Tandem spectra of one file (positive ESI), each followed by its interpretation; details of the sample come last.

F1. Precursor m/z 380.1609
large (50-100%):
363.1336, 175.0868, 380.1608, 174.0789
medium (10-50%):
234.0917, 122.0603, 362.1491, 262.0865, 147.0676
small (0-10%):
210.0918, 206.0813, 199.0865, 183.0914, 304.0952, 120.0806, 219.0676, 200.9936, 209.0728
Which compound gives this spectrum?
C21H22N3O4+; most likely C21H21N3O4 as [M+H]+. No structure assigned. Confidence 0.97. Elutes at 7.7 min.
Annotated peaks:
- m/z 122.0603 C7H8NO+
- m/z 147.0676 C9H9NO+•
- m/z 174.0789 C10H10N2O+•
- m/z 175.0868 C10H11N2O+
- m/z 183.0914 C12H11N2+
- m/z 199.0865 C12H11N2O+
- m/z 206.0813 C11H12NO3+
- m/z 210.0918 C14H12NO+
- m/z 234.0917 C16H12NO+
- m/z 262.0865 C17H12NO2+
- m/z 363.1336 C21H19N2O4+ (NH3 lost)
- m/z 380.1608 C21H22N3O4+ (precursor)

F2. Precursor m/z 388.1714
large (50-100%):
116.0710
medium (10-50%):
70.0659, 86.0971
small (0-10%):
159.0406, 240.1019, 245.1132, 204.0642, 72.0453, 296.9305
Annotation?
C16H26N3O8+; most likely C16H25N3O8 as [M+H]+. No structure assigned. Class: Carboxylic acids and derivatives. Confidence 0.99. Elutes at 7.9 min.
Annotated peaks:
- m/z 70.0659 C4H8N+
- m/z 86.0971 C5H12N+
- m/z 116.0710 C5H10NO2+
- m/z 159.0406 C5H7N2O4+

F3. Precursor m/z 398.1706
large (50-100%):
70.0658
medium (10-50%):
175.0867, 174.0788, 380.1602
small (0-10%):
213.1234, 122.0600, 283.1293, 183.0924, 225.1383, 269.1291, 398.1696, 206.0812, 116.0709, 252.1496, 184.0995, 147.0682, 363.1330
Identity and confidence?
Ion formula probably C21H24N3O5+. Confidence 0.74. Elutes at 7.6 min.
Annotated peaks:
- m/z 70.0658 C4H8N+
- m/z 122.0600 C7H8NO+
- m/z 174.0788 C10H10N2O+•
- m/z 175.0867 C10H11N2O+
- m/z 183.0924 C12H11N2+
- m/z 206.0812 C11H12NO3+
- m/z 213.1234 C10H17N2O3+
- m/z 225.1383 C15H17N2+
- m/z 269.1291 C16H17N2O2+
- m/z 283.1293 C13H19N2O5+
- m/z 380.1602 C21H22N3O4+ (H2O lost)
- m/z 398.1696 C21H24N3O5+ (precursor)

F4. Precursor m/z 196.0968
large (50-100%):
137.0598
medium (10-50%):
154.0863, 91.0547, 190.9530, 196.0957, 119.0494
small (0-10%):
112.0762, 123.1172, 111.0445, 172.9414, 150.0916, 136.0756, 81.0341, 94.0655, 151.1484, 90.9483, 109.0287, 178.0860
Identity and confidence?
Formula C10H13NO3, ion [M+H]+. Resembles N-Acetyldopamine (CC(=O)NCCc1ccc(O)c(O)c1) but not peak for peak; possibly an isomer. (Benzenoids > Phenols). Elutes at 1.6 min.
Annotated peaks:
- m/z 91.0547 C7H7+
- m/z 94.0655 C6H8N+
- m/z 111.0445 C6H7O2+ (C4H7NO lost)
- m/z 112.0762 C6H10NO+ (C4H4O2 lost)
- m/z 119.0494 C8H7O+ (C2H7NO2 lost)
- m/z 136.0756 C8H10NO+ (C2H4O2 lost)
- m/z 137.0598 C8H9O2+ (C2H5NO lost)
- m/z 150.0916 C9H12NO+ (CH2O2 lost)
- m/z 154.0863 C8H12NO2+ (C2H2O lost)
- m/z 178.0860 C10H12NO2+ (H2O lost)
- m/z 196.0957 C10H14NO3+ (precursor)

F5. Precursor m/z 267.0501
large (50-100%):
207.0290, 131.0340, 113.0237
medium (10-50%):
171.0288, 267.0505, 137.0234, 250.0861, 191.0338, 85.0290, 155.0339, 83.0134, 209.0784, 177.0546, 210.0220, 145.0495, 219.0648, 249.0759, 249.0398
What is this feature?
Ion formula probably C12H11O7+. Confidence 0.79. Elutes at 8.4 min.
Annotated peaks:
- m/z 83.0134 C4H3O2+
- m/z 85.0290 C4H5O2+
- m/z 113.0237 C5H5O3+
- m/z 131.0340 C5H7O4+
- m/z 137.0234 C7H5O3+
- m/z 155.0339 C7H7O4+
- m/z 171.0288 C7H7O5+ (C5H4O2 lost)
- m/z 177.0546 C10H9O3+ (C2H2O4 lost)
- m/z 191.0338 C10H7O4+ (C2H4O3 lost)
- m/z 207.0290 C10H7O5+ (C2H4O2 lost)
- m/z 249.0398 C12H9O6+ (H2O lost)
- m/z 267.0505 C12H11O7+ (precursor)

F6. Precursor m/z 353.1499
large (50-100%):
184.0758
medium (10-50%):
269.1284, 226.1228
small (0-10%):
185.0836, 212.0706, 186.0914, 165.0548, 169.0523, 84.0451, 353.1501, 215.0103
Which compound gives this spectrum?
Formula only (level 4): C20H20N2O4, [M+H]+. Elutes at 8.2 min.
Annotated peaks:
- m/z 184.0758 C12H10NO+
- m/z 186.0914 C12H12NO+
- m/z 212.0706 C13H10NO2+
- m/z 226.1228 C15H16NO+
- m/z 269.1284 C16H17N2O2+ (C4H4O2 lost)
- m/z 353.1501 C20H21N2O4+ (precursor)

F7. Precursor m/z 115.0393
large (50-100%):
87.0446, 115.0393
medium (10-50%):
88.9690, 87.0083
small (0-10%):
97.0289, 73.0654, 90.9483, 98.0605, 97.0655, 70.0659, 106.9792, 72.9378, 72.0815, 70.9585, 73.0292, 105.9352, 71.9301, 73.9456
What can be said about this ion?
Composition C5H7O3+; not identified further. May be an in-source fragment. Confidence 0.96. Elutes at 3.1 min.
Annotated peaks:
- m/z 87.0083 C3H3O3+ (C2H4 lost)
- m/z 87.0446 C4H7O2+ (CO lost)
- m/z 97.0289 C5H5O2+ (H2O lost)
- m/z 115.0393 C5H7O3+ (precursor)

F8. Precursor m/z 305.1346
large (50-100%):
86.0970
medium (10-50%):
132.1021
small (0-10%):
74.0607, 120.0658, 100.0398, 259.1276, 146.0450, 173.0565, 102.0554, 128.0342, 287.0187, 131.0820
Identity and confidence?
C12H21N2O7+; most likely C12H20N2O7 as [M+H]+. No structure assigned. Class: Carboxylic acids and derivatives. Confidence 0.97. Elutes at 8.1 min.
Annotated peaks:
- m/z 74.0607 C3H8NO+
- m/z 86.0970 C5H12N+
- m/z 100.0398 C4H6NO2+
- m/z 120.0658 C4H10NO3+
- m/z 132.1021 C6H14NO2+
- m/z 146.0450 C5H8NO4+
- m/z 173.0565 C6H9N2O4+

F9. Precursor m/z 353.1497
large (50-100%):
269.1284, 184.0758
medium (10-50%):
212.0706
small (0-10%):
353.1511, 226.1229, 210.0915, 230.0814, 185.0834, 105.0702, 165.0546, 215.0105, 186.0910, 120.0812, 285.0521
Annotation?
Best formula C20H20N2O4 as [M+H]+; not identified further. Elutes at 8.6 min.
Annotated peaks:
- m/z 184.0758 C12H10NO+
- m/z 210.0915 C14H12NO+
- m/z 212.0706 C13H10NO2+
- m/z 226.1229 C15H16NO+
- m/z 230.0814 C13H12NO3+
- m/z 269.1284 C16H17N2O2+ (C4H4O2 lost)
- m/z 353.1511 C20H21N2O4+ (precursor)

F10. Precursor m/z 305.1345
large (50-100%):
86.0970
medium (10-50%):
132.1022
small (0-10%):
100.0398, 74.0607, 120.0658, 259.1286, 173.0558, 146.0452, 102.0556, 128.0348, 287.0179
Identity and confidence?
C12H21N2O7+; most likely C12H20N2O7 as [M+H]+. No structure assigned. Class: Carboxylic acids and derivatives. Confidence 0.97. Elutes at 7.7 min.
Annotated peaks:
- m/z 74.0607 C3H8NO+
- m/z 86.0970 C5H12N+
- m/z 100.0398 C4H6NO2+
- m/z 120.0658 C4H10NO3+
- m/z 132.1022 C6H14NO2+
- m/z 146.0452 C5H8NO4+
- m/z 173.0558 C6H9N2O4+
- m/z 259.1286 C11H19N2O5+ (CH2O2 lost)

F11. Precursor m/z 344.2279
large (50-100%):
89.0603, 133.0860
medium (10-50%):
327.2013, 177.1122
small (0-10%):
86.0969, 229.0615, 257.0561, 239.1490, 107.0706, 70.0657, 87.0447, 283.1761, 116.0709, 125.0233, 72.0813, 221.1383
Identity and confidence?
[M+NH4]+ of C14H30O8: heptaethylene glycol, OCCOCCOCCOCCOCCOCCOCCO. Class: Organooxygen compounds. Confidence 0.94. Elutes at 8.0 min.
Possible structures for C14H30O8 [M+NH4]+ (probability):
- heptaethylene glycol, OCCOCCOCCOCCOCCOCCOCCO (0.94)
- something else (0.06)
Annotated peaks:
- m/z 89.0603 C4H9O2+ from *CCOCCO
- m/z 133.0860 C6H13O3+ from *CCOCCOCCO
- m/z 177.1122 C8H17O4+ from *CCOCCOCCOCCO
- m/z 239.1490 C10H23O6+ from *OCCOCCOCCOCCOCCO
- m/z 327.2013 C14H31O8+ (NH3 lost)

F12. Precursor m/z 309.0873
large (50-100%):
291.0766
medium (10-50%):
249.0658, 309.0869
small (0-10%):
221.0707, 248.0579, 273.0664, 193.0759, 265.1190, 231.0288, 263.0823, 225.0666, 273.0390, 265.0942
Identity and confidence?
C17H13N2O4+; most likely C17H12N2O4 as [M+H]+. No structure assigned. Confidence 0.91. Elutes at 8.3 min.
Possible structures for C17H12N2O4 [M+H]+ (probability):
- Flazin, O=C(O)c1cc2c([nH]c3ccccc32)c(-c2ccc(CO)o2)n1 (0.43)
- Chaetominedione, O=c1[nH]c(=O)c(-c2ccc(CO)o2)c2[nH]c3ccccc3cc1-2 (0.08)
- O=C(O)CN1C(=O)c2ccccc2N2C(=O)c3ccccc3C12 (0.04)
- something else (0.45)
Annotated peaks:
- m/z 221.0707 C14H9N2O+ (C3H4O3 lost)
- m/z 249.0658 C15H9N2O2+ (C2H4O2 lost)
- m/z 273.0664 C17H9N2O2+ (2 H2O lost)
- m/z 291.0766 C17H11N2O3+ (H2O lost)
- m/z 309.0869 C17H13N2O4+ (precursor)

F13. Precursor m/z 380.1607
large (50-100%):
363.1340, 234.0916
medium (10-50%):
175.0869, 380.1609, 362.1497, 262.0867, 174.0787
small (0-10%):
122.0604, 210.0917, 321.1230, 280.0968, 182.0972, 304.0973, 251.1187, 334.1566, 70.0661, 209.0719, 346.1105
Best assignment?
C21H22N3O4+; most likely C21H21N3O4 as [M+H]+. No structure assigned. Confidence 0.95. Elutes at 8.1 min.
Annotated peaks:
- m/z 122.0604 C7H8NO+
- m/z 174.0787 C10H10N2O+•
- m/z 175.0869 C10H11N2O+
- m/z 182.0972 C13H12N+
- m/z 210.0917 C14H12NO+
- m/z 234.0916 C16H12NO+
- m/z 262.0867 C17H12NO2+
- m/z 280.0968 C17H14NO3+
- m/z 362.1497 C21H20N3O3+ (H2O lost)
- m/z 363.1340 C21H19N2O4+ (NH3 lost)
- m/z 380.1609 C21H22N3O4+ (precursor)

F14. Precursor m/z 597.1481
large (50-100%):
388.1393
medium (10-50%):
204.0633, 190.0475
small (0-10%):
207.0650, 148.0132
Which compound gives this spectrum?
No annotation. Elutes at 8.6 min.

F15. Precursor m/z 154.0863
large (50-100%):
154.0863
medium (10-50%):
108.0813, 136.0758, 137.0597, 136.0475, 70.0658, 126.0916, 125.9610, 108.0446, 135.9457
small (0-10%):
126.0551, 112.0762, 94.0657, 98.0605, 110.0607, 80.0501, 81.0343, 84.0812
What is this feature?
Composition C8H12NO2+; not identified further. Confidence 0.98. Elutes at 0.8 min.
Annotated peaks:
- m/z 70.0658 C4H8N+ (C4H4O2 lost)
- m/z 80.0501 C5H6N+ (C3H6O2 lost)
- m/z 81.0343 C5H5O+ (C3H7NO lost)
- m/z 84.0812 C5H10N+ (C3H2O2 lost)
- m/z 94.0657 C6H8N+ (C2H4O2 lost)
- m/z 98.0605 C5H8NO+ (C3H4O lost)
- m/z 108.0446 C6H6NO+ (C2H6O lost)
- m/z 108.0813 C7H10N+ (CH2O2 lost)
- m/z 110.0607 C6H8NO+ (C2H4O lost)
- m/z 112.0762 C6H10NO+ (C2H2O lost)
- m/z 126.0551 C6H8NO2+ (C2H4 lost)
- m/z 126.0916 C7H12NO+ (CO lost)
- m/z 136.0758 C8H10NO+ (H2O lost)
- m/z 137.0597 C8H9O2+ (NH3 lost)
- m/z 154.0863 C8H12NO2+ (precursor)

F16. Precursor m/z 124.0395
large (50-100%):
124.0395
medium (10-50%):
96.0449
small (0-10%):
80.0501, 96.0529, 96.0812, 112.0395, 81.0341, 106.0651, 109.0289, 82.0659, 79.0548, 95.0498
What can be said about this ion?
Composition C6H6NO2+; not identified further. Class: Pyridines and derivatives. Confidence 1.00. Elutes at 3.5 min.
Annotated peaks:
- m/z 80.0501 C5H6N+ (CO2 lost)
- m/z 81.0341 C5H5O+ (HNCO lost)
- m/z 96.0449 C5H6NO+ (CO lost)
- m/z 124.0395 C6H6NO2+ (precursor)

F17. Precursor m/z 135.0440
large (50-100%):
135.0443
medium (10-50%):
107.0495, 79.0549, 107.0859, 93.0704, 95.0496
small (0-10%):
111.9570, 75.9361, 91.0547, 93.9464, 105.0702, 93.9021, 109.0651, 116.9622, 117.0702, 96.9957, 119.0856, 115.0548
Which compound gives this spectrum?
Composition C8H7O2+; not identified further. Confidence 1.00. Elutes at 0.8 min.
Annotated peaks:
- m/z 79.0549 C6H7+ (C2O2 lost)
- m/z 91.0547 C7H7+ (CO2 lost)
- m/z 107.0495 C7H7O+ (CO lost)
- m/z 135.0443 C8H7O2+ (precursor)

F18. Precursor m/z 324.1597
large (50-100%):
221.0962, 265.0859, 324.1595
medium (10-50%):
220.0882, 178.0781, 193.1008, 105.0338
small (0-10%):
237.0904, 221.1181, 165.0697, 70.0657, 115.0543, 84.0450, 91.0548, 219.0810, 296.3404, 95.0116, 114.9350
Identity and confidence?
Composition C20H22NO3+; not identified further. Confidence 1.00. Elutes at 8.2 min.
Annotated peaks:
- m/z 70.0657 C4H8N+
- m/z 105.0338 C7H5O+
- m/z 115.0543 C9H7+
- m/z 165.0697 C13H9+
- m/z 178.0781 C14H10+•
- m/z 193.1008 C15H13+
- m/z 220.0882 C16H12O+•
- m/z 221.0962 C16H13O+
- m/z 221.1181 C13H17O3+
- m/z 265.0859 C17H13O3+ (C3H9N lost)
- m/z 324.1595 C20H22NO3+ (precursor)

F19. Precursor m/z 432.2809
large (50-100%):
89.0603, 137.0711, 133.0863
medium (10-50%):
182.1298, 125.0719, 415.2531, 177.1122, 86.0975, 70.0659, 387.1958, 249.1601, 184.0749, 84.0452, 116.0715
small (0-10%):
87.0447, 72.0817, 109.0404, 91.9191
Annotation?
Composition C18H42NO10+; not identified further. Class: Organooxygen compounds. Confidence 0.98. Elutes at 8.2 min.
Annotated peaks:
- m/z 87.0447 C4H7O2+
- m/z 89.0603 C4H9O2+
- m/z 133.0863 C6H13O3+
- m/z 177.1122 C8H17O4+

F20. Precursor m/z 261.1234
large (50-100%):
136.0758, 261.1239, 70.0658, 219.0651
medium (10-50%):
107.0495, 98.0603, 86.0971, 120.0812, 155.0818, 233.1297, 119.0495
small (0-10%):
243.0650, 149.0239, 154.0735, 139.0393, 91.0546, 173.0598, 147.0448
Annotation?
cyclo(tyrosyl-prolyl), O=C1NC(Cc2ccc(O)cc2)C(=O)N2CCCC12 or a close isomer (C14H16N2O3, [M+H]+). Class: Carboxylic acids and derivatives. Confidence 0.96. Elutes at 1.7 min.
Possible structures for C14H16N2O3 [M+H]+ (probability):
- cyclo(tyrosyl-prolyl), O=C1NC(Cc2ccc(O)cc2)C(=O)N2CCCC12 (0.48)
- something else (0.52)
Annotated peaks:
- m/z 70.0658 C4H8N+
- m/z 86.0971 C5H12N+
- m/z 91.0546 C7H7+
- m/z 98.0603 C5H8NO+
- m/z 107.0495 C7H7O+
- m/z 119.0495 C8H7O+
- m/z 120.0812 C8H10N+
- m/z 136.0758 C8H10NO+
- m/z 139.0393 C7H7O3+
- m/z 147.0448 C9H7O2+
- m/z 149.0239 C8H5O3+
- m/z 155.0818 C7H11N2O2+
- m/z 173.0598 C11H9O2+ (C3H8N2O lost)
- m/z 233.1297 C13H17N2O2+ (CO lost)
- m/z 261.1239 C14H17N2O3+ (precursor)

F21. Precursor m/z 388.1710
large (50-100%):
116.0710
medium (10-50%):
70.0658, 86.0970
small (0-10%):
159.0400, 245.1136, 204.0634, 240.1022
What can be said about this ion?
C16H26N3O8+; most likely C16H25N3O8 as [M+H]+. No structure assigned. Class: Carboxylic acids and derivatives. Confidence 0.99. Elutes at 8.3 min.
Annotated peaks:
- m/z 70.0658 C4H8N+
- m/z 86.0970 C5H12N+
- m/z 116.0710 C5H10NO2+
- m/z 159.0400 C5H7N2O4+
- m/z 245.1136 C10H17N2O5+

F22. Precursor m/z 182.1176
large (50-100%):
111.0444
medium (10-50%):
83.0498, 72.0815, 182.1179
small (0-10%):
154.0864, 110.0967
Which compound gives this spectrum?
C10H16NO2+; most likely C10H15NO2 as [M+H]+. No structure assigned. Confidence 0.86. Elutes at 0.7 min.
Possible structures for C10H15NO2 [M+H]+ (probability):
- 5-(1-Pyrrolidinylmethyl)-2-furanmethanol, OCc1ccc(CN2CCCC2)o1 (0.09)
- [5-[(but-3-enylamino)methyl]furan-2-yl]methanol, C=CCCNCc1ccc(CO)o1 (0.09)
- something else (0.82)
Annotated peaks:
- m/z 72.0815 C4H10N+
- m/z 83.0498 C5H7O+ (C5H9NO lost)
- m/z 111.0444 C6H7O2+ (C4H9N lost)
- m/z 154.0864 C8H12NO2+ (C2H4 lost)
- m/z 182.1179 C10H16NO2+ (precursor)

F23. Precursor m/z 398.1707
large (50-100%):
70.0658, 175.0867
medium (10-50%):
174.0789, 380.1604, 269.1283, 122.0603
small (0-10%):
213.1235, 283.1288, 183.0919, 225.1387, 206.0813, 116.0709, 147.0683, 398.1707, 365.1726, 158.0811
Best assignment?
Ion formula probably C21H24N3O5+. Confidence 0.74. Elutes at 8.0 min.
Annotated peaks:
- m/z 70.0658 C4H8N+
- m/z 116.0709 C5H10NO2+
- m/z 122.0603 C7H8NO+
- m/z 174.0789 C10H10N2O+•
- m/z 175.0867 C10H11N2O+
- m/z 183.0919 C12H11N2+
- m/z 206.0813 C11H12NO3+
- m/z 213.1235 C10H17N2O3+
- m/z 225.1387 C15H17N2+
- m/z 269.1283 C16H17N2O2+
- m/z 283.1288 C13H19N2O5+
- m/z 380.1604 C21H22N3O4+ (H2O lost)
- m/z 398.1707 C21H24N3O5+ (precursor)

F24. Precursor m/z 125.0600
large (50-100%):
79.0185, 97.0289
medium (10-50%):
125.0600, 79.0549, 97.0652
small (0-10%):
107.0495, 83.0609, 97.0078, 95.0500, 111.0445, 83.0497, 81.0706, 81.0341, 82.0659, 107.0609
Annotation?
Composition C7H9O2+; not identified further. May be an in-source fragment. Confidence 1.00. Elutes at 2.3 min.
Annotated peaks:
- m/z 79.0185 C5H3O+ (C2H6O lost)
- m/z 79.0549 C6H7+ (CH2O2 lost)
- m/z 97.0289 C5H5O2+ (C2H4 lost)
- m/z 97.0652 C6H9O+ (CO lost)
- m/z 107.0495 C7H7O+ (H2O lost)
- m/z 125.0600 C7H9O2+ (precursor)

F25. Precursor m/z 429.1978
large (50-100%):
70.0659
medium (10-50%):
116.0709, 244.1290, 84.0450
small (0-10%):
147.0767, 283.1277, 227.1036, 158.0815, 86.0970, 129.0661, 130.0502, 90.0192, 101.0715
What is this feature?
C18H29N4O8+; most likely C18H28N4O8 as [M+H]+. No structure assigned. Class: Carboxylic acids and derivatives. Confidence 1.00. Elutes at 8.5 min.
Annotated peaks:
- m/z 70.0659 C4H8N+
- m/z 84.0450 C4H6NO+
- m/z 116.0709 C5H10NO2+
- m/z 147.0767 C5H11N2O3+
- m/z 158.0815 C7H12NO3+
- m/z 227.1036 C10H15N2O4+
- m/z 244.1290 C10H18N3O4+

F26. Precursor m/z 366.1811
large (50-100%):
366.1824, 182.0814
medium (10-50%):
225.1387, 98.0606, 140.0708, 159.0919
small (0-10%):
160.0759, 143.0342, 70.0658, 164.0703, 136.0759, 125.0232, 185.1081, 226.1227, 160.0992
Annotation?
Best formula C21H23N3O3 as [M+H]+; not identified further. Elutes at 8.5 min.
Annotated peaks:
- m/z 70.0658 C4H8N+
- m/z 98.0606 C5H8NO+
- m/z 136.0759 C8H10NO+
- m/z 140.0708 C7H10NO2+
- m/z 159.0919 C10H11N2+
- m/z 160.0759 C10H10NO+
- m/z 164.0703 C9H10NO2+
- m/z 182.0814 C9H12NO3+
- m/z 225.1387 C15H17N2+
- m/z 366.1824 C21H24N3O3+ (precursor)

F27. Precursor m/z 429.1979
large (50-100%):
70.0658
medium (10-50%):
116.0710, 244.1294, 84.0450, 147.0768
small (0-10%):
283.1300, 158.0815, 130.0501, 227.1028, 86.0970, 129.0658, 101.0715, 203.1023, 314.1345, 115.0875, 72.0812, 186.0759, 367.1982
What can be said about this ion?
C18H29N4O8+; most likely C18H28N4O8 as [M+H]+. No structure assigned. Class: Carboxylic acids and derivatives. Confidence 1.00. Elutes at 8.1 min.
Annotated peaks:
- m/z 70.0658 C4H8N+
- m/z 84.0450 C4H6NO+
- m/z 86.0970 C5H12N+
- m/z 101.0715 C4H9N2O+
- m/z 116.0710 C5H10NO2+
- m/z 129.0658 C5H9N2O2+
- m/z 130.0501 C5H8NO3+
- m/z 147.0768 C5H11N2O3+
- m/z 158.0815 C7H12NO3+
- m/z 227.1028 C10H15N2O4+
- m/z 244.1294 C10H18N3O4+
- m/z 283.1300 C13H19N2O5+

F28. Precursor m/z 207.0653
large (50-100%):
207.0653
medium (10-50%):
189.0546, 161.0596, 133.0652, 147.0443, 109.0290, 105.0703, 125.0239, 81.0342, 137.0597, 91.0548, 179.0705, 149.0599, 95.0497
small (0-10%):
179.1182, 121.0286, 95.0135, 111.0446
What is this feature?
Composition C11H11O4+; not identified further. Confidence 0.99. Elutes at 1.9 min.
Annotated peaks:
- m/z 81.0342 C5H5O+
- m/z 91.0548 C7H7+
- m/z 95.0135 C5H3O2+
- m/z 95.0497 C6H7O+
- m/z 105.0703 C8H9+
- m/z 109.0290 C6H5O2+ (C5H6O2 lost)
- m/z 111.0446 C6H7O2+ (C5H4O2 lost)
- m/z 121.0286 C7H5O2+ (C4H6O2 lost)
- m/z 125.0239 C6H5O3+ (C5H6O lost)
- m/z 133.0652 C9H9O+ (C2H2O3 lost)
- m/z 137.0597 C8H9O2+ (C3H2O2 lost)
- m/z 147.0443 C9H7O2+ (C2H4O2 lost)
- m/z 149.0599 C9H9O2+ (C2H2O2 lost)
- m/z 161.0596 C10H9O2+ (CH2O2 lost)
- m/z 179.0705 C10H11O3+ (CO lost)
- m/z 189.0546 C11H9O3+ (H2O lost)
- m/z 207.0653 C11H11O4+ (precursor)

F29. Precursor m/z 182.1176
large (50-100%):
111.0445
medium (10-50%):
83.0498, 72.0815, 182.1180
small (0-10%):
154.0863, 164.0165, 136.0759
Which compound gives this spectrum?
C10H16NO2+; most likely C10H15NO2 as [M+H]+. No structure assigned. Confidence 0.86. Elutes at 1.1 min.
Possible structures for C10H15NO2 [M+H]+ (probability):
- 5-(1-Pyrrolidinylmethyl)-2-furanmethanol, OCc1ccc(CN2CCCC2)o1 (0.09)
- [5-[(but-3-enylamino)methyl]furan-2-yl]methanol, C=CCCNCc1ccc(CO)o1 (0.09)
- something else (0.82)
Annotated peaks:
- m/z 72.0815 C4H10N+
- m/z 83.0498 C5H7O+ (C5H9NO lost)
- m/z 111.0445 C6H7O2+ (C4H9N lost)
- m/z 182.1180 C10H16NO2+ (precursor)

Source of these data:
MS platform: Q Exactive
Study design: Streptomyces species, including clavulanic acid producers, were grown on solid media and extracted with methanol (M) or PBS. Extracts were compared by untargeted LC-MS/MS to link metabolites to biosynthetic gene clusters. Runs include overexpression and knockout strains versus wild type, several media, environmental samples, media controls and blanks.
Run type: blank
Data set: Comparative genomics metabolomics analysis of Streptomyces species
